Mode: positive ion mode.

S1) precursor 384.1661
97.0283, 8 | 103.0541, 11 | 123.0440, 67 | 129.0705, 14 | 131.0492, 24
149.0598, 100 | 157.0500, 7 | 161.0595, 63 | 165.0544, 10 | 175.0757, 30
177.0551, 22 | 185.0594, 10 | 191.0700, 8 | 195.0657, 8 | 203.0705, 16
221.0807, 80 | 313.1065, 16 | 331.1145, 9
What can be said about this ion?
Main product ions: 221.0807 C12H13O4+, 161.0595 C10H9O2+, 149.0598 C9H9O2+, 123.0440 C7H7O2+. C18H26NO8+; most likely C18H22O8 as [M+NH4]+. No structure assigned. Retention time: 184 s.

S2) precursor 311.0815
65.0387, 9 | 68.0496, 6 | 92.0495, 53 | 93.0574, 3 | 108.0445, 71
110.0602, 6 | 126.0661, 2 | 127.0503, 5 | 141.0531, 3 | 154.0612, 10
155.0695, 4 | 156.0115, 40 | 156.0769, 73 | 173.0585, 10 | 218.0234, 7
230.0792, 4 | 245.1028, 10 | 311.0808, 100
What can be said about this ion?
C12H14N4O4S, seen as [M+H]+. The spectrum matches Sulfadimethoxine, COc1cc(NS(=O)(=O)c2ccc(N)cc2)nc(OC)n1 (MSI level 2). Class: Benzenoids > Benzene and substituted derivatives. Retention time: 196 s.

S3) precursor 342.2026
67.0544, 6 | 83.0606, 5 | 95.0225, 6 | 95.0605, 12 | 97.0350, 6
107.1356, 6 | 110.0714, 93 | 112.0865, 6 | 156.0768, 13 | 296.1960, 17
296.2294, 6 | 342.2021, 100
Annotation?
C16H28N3O5+; most likely C16H27N3O5 as [M+H]+. No structure assigned. Class: Carboxylic acids and derivatives. Retention time: 188 s.
Chance of each structure for C16H27N3O5 [M+H]+: O=C(CC(O)CCCCCCCO)NC(Cc1cnc[nH]1)C(=O)O (in silico) (0.16); not listed (0.84)

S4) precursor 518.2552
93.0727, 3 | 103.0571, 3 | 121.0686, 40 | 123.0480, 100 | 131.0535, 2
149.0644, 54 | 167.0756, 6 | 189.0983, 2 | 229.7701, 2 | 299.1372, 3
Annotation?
Composition C26H41NNaO6S+; not identified further. Another ion of the same compound would help confirm this. Retention time: 272 s.

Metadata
Organism or sample type: Mus musculus
Acquired on: Q Exactive
Data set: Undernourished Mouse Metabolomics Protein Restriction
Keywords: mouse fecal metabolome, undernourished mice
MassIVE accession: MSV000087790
